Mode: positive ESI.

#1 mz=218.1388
218.1388 999 C10H20NO4+ (precursor)
86.0971 764 C5H12N+
200.1283 264 C10H18NO3+ (H2O lost)
97.0292 95 C5H5O2+
60.0452 86 C2H6NO+
70.0659 82 C4H8N+
130.0976 71
84.0815 70 C5H10N+
57.0705 57 C4H9+
201.1313 49
200.0917 48
112.0760 47 C6H10NO+
98.0324 43
84.0450 42 C4H6NO+
73.0654 40 C4H9O+
116.1071 38 C6H14NO+
98.0604 36 C5H8NO+
130.0867 36 C6H12NO2+ (C4H8O2 lost)
74.0970 36 C4H12N+
71.0497 33 C4H7O+
69.0339 33 C4H5O+
Call: The ion is C10H20NO4+. Estimated probability 0.99. It comes off at 55 s.

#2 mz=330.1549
107.0497 999 C7H7O+
173.0448 678 C7H9O5+
330.1556 613 C15H24NO7+ (precursor)
312.1444 531
206.1028 344 C8H16NO5+
150.0919 238 C9H12NO+
188.0921 203 C8H14NO4+
81.0342 195 C5H5O+
86.0608 193 C4H8NO+
127.0392 171 C6H7O3+
168.1025 156 C9H14NO2+
224.1136 155 C8H18NO6+
97.0287 152 C5H5O2+
167.0703 114 C9H11O3+
313.1440 114
84.0813 102 C5H10N+
158.0810 99 C7H12NO3+
85.0291 93 C4H5O2+
55.0186 90 C3H3O+
111.0443 88 C6H7O2+
69.0341 87 C4H5O+
74.0607 73 C3H8NO+
Call: Likely formula C15H23NO7 ([M+H]+, ion C15H24NO7+). Estimated probability 0.97. It comes off at 56 s.

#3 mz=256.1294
114.0554 999 C5H8NO2+
152.0709 982 C8H10NO2+
97.0291 916 C5H5O2+
240.0866 524
70.0659 512 C4H8N+
107.0497 433 C7H7O+
128.0710 422 C6H10NO2+
108.0450 413 C6H6NO+
125.0714 406 C6H9N2O+
87.0447 370 C4H7O2+
238.1185 363
222.0766 287
134.0605 281 C8H8NO+
170.0813 277 C8H12NO3+ (C3H6N2O lost)
84.0814 246 C5H10N+
178.0989 232 C9H12N3O+ (C2H6O3 lost)
180.0655 228 C9H10NO3+ (C2H8N2O lost)
239.1012 214
144.1025 205 C7H14NO2+
208.0962 196
124.0759 178 C7H10NO+
156.0659 178 C7H10NO3+
Call: Likely formula C11H17N3O4 ([M+H]+, ion C11H18N3O4+). Estimated probability 0.79. It comes off at 55 s.

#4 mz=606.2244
187.0604 999 C8H11O5+
205.0710 988 C8H13O6+
109.0289 503 C6H5O2+
127.0394 503 C6H7O3+
85.0291 469 C4H5O2+
97.0290 270 C5H5O2+
69.0343 198 C4H5O+
81.0342 176 C5H5O+
145.0499 160 C6H9O4+
391.1239 134
99.0446 121 C5H7O2+
206.0743 97
188.0640 95
247.0818 83 C10H15O7+
349.1133 61
331.1033 41 C14H19O9+
Call: Likely formula C22H36O18 ([M+NH4]+, ion C22H40NO18+). Class: Organooxygen compounds. Estimated probability 0.99. It comes off at 56 s.

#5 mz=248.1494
230.1391 999 C11H20NO4+ (H2O lost)
86.0971 206 C5H12N+
231.1425 194
98.0971 168 C6H12N+
248.1489 154 C11H22NO5+ (precursor)
98.0607 118 C5H8NO+
230.1059 82
97.0291 66 C5H5O2+
86.0607 65 C4H8NO+
194.0817 56
87.0447 52 C4H7O2+
212.0929 43
Call: Likely formula C11H21NO5 ([M+H]+, ion C11H22NO5+). Estimated probability 0.92. It comes off at 58 s.
Chance of each structure for C11H21NO5 [M+H]+: OCC1OC(O)(CN2CCCCC2)C(O)C1O, p=0.12; 2-(hydroxymethyl)-6-piperidin-1-yloxane-3,4,5-triol, OCC1OC(N2CCCCC2)C(O)C(O)C1O, p=0.05; something else, p=0.83

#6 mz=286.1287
107.0496 999 C7H7O+
162.0763 640 C6H12NO4+
268.1184 229 C13H18NO5+ (H2O lost)
286.1287 132 C13H20NO6+ (precursor)
144.0658 122 C6H10NO3+
108.0530 89
97.0290 65 C5H5O2+
180.0871 60 C6H14NO5+
269.1216 50
163.0799 49
Call: Likely formula C13H19NO6 ([M+H]+, ion C13H20NO6+). Class: Phenols. Estimated probability 0.98. It comes off at 54 s.

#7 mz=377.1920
130.0867 999 C6H12NO2+
84.0815 320 C5H10N+
107.0497 152 C7H7O+
230.1028 137 C10H16NO5+
131.0904 83
194.0820 69 C10H12NO3+
248.0808 69
86.0608 58 C4H8NO+
110.0715 47
108.0531 46
224.0803 42
Call: Tentative composition C16H29N2O8+. Estimated probability 0.79. It comes off at 48 s.

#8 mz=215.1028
156.1023 999 C8H14NO2+ (CHNO2 lost)
70.0659 257 C4H8N+
134.0605 219 C8H8NO+ (CH7NO3 lost)
180.0659 202 C9H10NO3+ (H2O + NH3 lost)
162.0552 181 C9H8NO2+ (2 H2O + NH3 lost)
87.0447 171 C4H7O2+
124.0397 165 C6H6NO2+ (C3H9NO2 lost)
198.0763 161 C9H12NO4+ (NH3 lost)
106.0657 114 C7H8N+
169.1340 112
120.0450 105 C7H6NO+ (C2H9NO3 lost)
170.0815 101 C8H12NO3+ (CH3NO lost)
215.1054 94 C9H15N2O4+ (precursor)
136.0760 93 C8H10NO+ (CH5NO3 lost)
118.0656 74 C8H8N+ (CH7NO4 lost)
98.0607 62 C5H8NO+
80.0501 58 C5H6N+
197.0929 56 C9H13N2O3+ (H2O lost)
128.0710 50 C6H10NO2+ (C3H5NO2 lost)
108.0815 47 C7H10N+
198.1119 47
130.0865 45 C6H12NO2+ (C3H3NO2 lost)
Call: The ion is C9H15N2O4+. Estimated probability 0.99. It comes off at 53 s.

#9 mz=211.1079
176.0710 999 C10H10NO2+ (H2O + NH3 lost)
194.0817 573 C10H12NO3+ (NH3 lost)
193.0974 534 C10H13N2O2+ (H2O lost)
211.1073 472 C10H15N2O3+ (precursor)
148.0761 294 C9H10NO+ (CH5NO2 lost)
110.0606 224 C6H8NO+
124.0397 188 C6H6NO2+ (C4H9NO lost)
152.0709 169 C8H10NO2+ (C2H5NO lost)
166.0864 169 C9H12NO2+ (CH3NO lost)
134.0605 163 C8H8NO+ (C2H7NO2 lost)
177.0742 155
169.0973 149 C8H13N2O2+ (C2H2O lost)
139.1232 139 C8H15N2+ (C2O3 lost)
127.0870 115 C6H11N2O+ (C4H4O2 lost)
55.0187 107 C3H3O+
98.0608 96 C5H8NO+
87.0447 95 C4H7O2+
194.0999 92
151.0868 86 C8H11N2O+ (C2H4O2 lost)
108.0450 81 C6H6NO+
126.0553 77 C6H8NO2+ (C4H7NO lost)
195.0849 75
Call: The ion is C10H15N2O3+. Estimated probability 0.99. It comes off at 53 s.

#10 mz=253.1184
85.0291 999 C4H5O2+
73.0656 344 C4H9O+
145.0499 237 C6H9O4+
127.0394 223 C6H7O3+
97.0291 199 C5H5O2+
107.0497 191 C7H7O+
147.0766 186 C5H11N2O3+
130.0503 180 C5H8NO3+
69.0343 125 C4H5O+
109.0290 76 C6H5O2+
84.0451 75 C4H6NO+
61.0293 73 C2H5O2+
253.1190 67 C12H17N2O4+ (precursor)
91.0397 62 C3H7O3+
81.0342 46 C5H5O+
86.0324 44
163.0605 43
99.0447 41 C5H7O2+
136.0621 41
Call: Level 4: C12H17N2O4+. It comes off at 56 s.

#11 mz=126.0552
69.0343 999 C4H5O+ (C2H3NO lost)
81.0342 884 C5H5O+ (CH3NO lost)
109.0289 775 C6H5O2+ (NH3 lost)
97.0291 754 C5H5O2+ (CH3N lost)
126.0555 466 C6H8NO2+ (precursor)
85.0291 260 C4H5O2+ (C2H3N lost)
99.0447 247 C5H7O2+ (HCN lost)
109.0766 193
71.0499 153 C4H7O+ (C2HNO lost)
108.0450 137 C6H6NO+ (H2O lost)
55.0187 121 C3H3O+ (C3H5NO lost)
83.0134 110 C4H3O2+ (C2H5N lost)
53.0394 102 C4H5+ (C2H3NO2 lost)
84.0450 66 C4H6NO+ (C2H2O lost)
70.0658 50 C4H8N+ (C2O2 lost)
67.0185 48 C4H3O+ (C2H5NO lost)
Call: The ion is C6H8NO2+. Estimated probability 0.93. It comes off at 56 s.

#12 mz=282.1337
121.0652 999 C8H9O+
282.1340 557 C14H20NO5+ (precursor)
122.0685 106
93.0706 65 C7H9+
85.0291 59 C4H5O2+
162.0765 53 C6H12NO4+
144.0660 43 C6H10NO3+
264.1234 42 C14H18NO4+ (H2O lost)
Call: The ion is C14H20NO5+. Estimated probability 1.00. It comes off at 57 s.

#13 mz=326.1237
326.1233 999 C15H20NO7+ (precursor)
308.1133 366 C15H18NO6+ (H2O lost)
123.0445 266 C7H7O2+
280.1184 257 C14H18NO5+ (CH2O2 lost)
148.0759 251 C9H10NO+
136.0760 231 C8H10NO+
165.0549 198 C9H9O3+
107.0496 195 C7H7O+
119.0495 178 C8H7O+
147.0443 129 C9H7O2+
182.0815 125 C9H12NO3+
97.0290 121 C5H5O2+
85.0291 102 C4H5O2+
127.0394 83 C6H7O3+
69.0343 78 C4H5O+
144.0659 74 C6H10NO3+
112.0399 59 C5H6NO2+
87.0322 59
194.0815 57 C10H12NO3+
121.0653 56 C8H9O+
309.1162 56
161.0683 51
Call: The ion is C15H20NO7+. Class: Carboxylic acids and derivatives. Estimated probability 1.00. It comes off at 56 s.

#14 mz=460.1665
245.0661 999 C10H13O7+
101.0239 739 C4H5O3+
127.0394 500 C6H7O3+
85.0291 359 C4H5O2+
145.0499 209 C6H9O4+
69.0343 207 C4H5O+
119.0343 186 C4H7O4+
263.0767 184 C10H15O8+
97.0291 136 C5H5O2+
246.0694 120
389.1089 110 C16H21O11+ (H9NO3 lost)
407.1195 95 C16H23O12+ (2 H2O + NH3 lost)
109.0289 90 C6H5O2+
118.0869 89
81.0341 71 C5H5O+
72.0815 65
425.1290 62
73.0291 55 C3H5O2+
Call: Likely formula C16H26O14 ([M+NH4]+, ion C16H30NO14+). Estimated probability 0.99. It comes off at 48 s.
Chance of each structure for C16H26O14 [M+NH4]+: O=C(O)CCC(=O)OCC1OC(OC2C(CO)OC(O)C(O)C2O)C(O)C(O)C1O, p=0.10; O=C(O)CCC(=O)OCC1OC(OC2(CO)OC(CO)C(O)C2O)C(O)C(O)C1O, p=0.05; something else, p=0.85

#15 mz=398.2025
218.1391 999 C10H20NO4+
380.1918 670
398.2015 579 C16H32NO10+ (precursor)
86.0971 322 C5H12N+
200.1283 202 C10H18NO3+
85.0291 199 C4H5O2+
70.0659 125 C4H8N+
381.1999 121
127.0396 114 C6H7O3+
120.0811 113 C8H10N+
219.1424 92
69.0343 91 C4H5O+
84.0816 85 C5H10N+
107.0499 84 C7H7O+
152.1071 74 C9H14NO+
314.1870 71
97.0288 69 C5H5O2+
57.0707 64 C4H9+
Call: Likely formula C16H31NO10 ([M+H]+, ion C16H32NO10+). Class: Organooxygen compounds. Estimated probability 0.97. It comes off at 56 s.

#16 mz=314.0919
136.0621 999 C5H6N5+ protonated adenine
97.0291 521 C5H5O2+
314.0923 274 C11H16N5O4S+ (precursor)
164.0575 64 C6H6N5O+
137.0665 54
296.0791 51
178.0725 42 C7H8N5O+
Call: [M+H]+ of 5'-Deoxy-5'-(methylsulfinyl)adenosine (C11H15N5O4S); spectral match. c1nc(N)c2ncn(C3OC(CS(C)=O)C(O)C3O)c2n1. Belongs to Nucleosides, nucleotides, and analogues > 5'-deoxyribonucleosides. It comes off at 53 s.

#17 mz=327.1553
310.1288 999 C15H20NO6+ (NH3 lost)
327.1560 737 C15H23N2O6+ (precursor)
165.1026 285 C9H13N2O+
244.0643 247
178.0863 201 C10H12NO2+
237.1234 183 C12H17N2O3+ (C3H6O3 lost)
292.0855 149
166.0866 121 C9H12NO2+
180.0657 117 C9H10NO3+
210.0760 108 C10H12NO4+
164.0709 100 C9H10NO2+
98.9848 83
107.0496 74 C7H7O+
69.0341 72 C4H5O+
99.0445 70 C5H7O2+
174.0763 67 C7H12NO4+
310.0965 67
70.0658 58 C4H8N+
136.0758 57 C8H10NO+
97.0289 52 C5H5O2+
292.1190 51 C15H18NO5+ (H2O + NH3 lost)
149.0270 48
Call: The ion is C15H23N2O6+. Estimated probability 0.96. It comes off at 54 s.

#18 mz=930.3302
187.0606 999 C8H11O5+
205.0712 691 C8H13O6+
85.0291 454 C4H5O2+
127.0394 446 C6H7O3+
109.0290 381 C6H5O2+
97.0291 206 C5H5O2+
145.0499 188 C6H9O4+
163.0604 167 C6H11O5+
69.0343 157 C4H5O+
349.1137 147 C14H21O10+
81.0343 135 C5H5O+
99.0447 100 C5H7O2+
391.1245 98 C16H23O11+
367.1242 86 C14H23O11+
325.1134 77 C12H21O10+
188.0639 76
553.1785 65 C22H33O16+
331.1034 60 C14H19O9+
206.0747 54
Call: Likely formula C34H56O28 ([M+NH4]+, ion C34H60NO28+). Class: Organooxygen compounds. Estimated probability 0.93. It comes off at 51 s.

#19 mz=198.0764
162.0552 999 C9H8NO2+ (2 H2O lost)
134.0604 798 C8H8NO+ (CH2O2 + H2O lost)
180.0659 639 C9H10NO3+ (H2O lost)
198.0764 320 C9H12NO4+ (precursor)
163.0589 175
181.0700 106
106.0657 103 C7H8N+ (C2H4O4 lost)
135.0641 81
84.0815 59 C5H10N+
70.0659 45 C4H8N+
139.0870 44
153.1025 43
181.0953 42
Call: The ion is C9H12NO4+. Estimated probability 1.00. It comes off at 54 s.

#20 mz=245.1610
245.1617 999 C10H21N4O3+ (precursor)
172.0972 518 C8H14NO3+ (C2H7N3 lost)
154.0866 273 C8H12NO2+ (C2H9N3O lost)
72.0815 265 C4H10N+
102.0920 212 C5H12NO+
145.1450 179 C6H17N4+
200.1285 178
70.0659 154 C4H8N+
171.1134 144 C8H15N2O2+ (C2H6N2O lost)
189.1233 138 C8H17N2O3+ (C2H4N2 lost)
100.0398 123 C4H6NO2+
126.0556 109 C6H8NO2+
97.0767 106 C5H9N2+
196.1087 93 C9H14N3O2+ (CH7NO lost)
84.0452 92 C4H6NO+
86.0970 90 C5H12N+
86.0606 89 C4H8NO+
114.0555 87 C5H8NO2+
98.0606 87 C5H8NO+
182.0812 82
97.0286 82 C5H5O2+
84.0814 81 C5H10N+
Call: Likely formula C10H20N4O3 ([M+H]+, ion C10H21N4O3+). Estimated probability 0.90. It comes off at 57 s.

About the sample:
Organism: Cyrtopodium glutiniferum
MS platform: Q Exactive Plus
Preparation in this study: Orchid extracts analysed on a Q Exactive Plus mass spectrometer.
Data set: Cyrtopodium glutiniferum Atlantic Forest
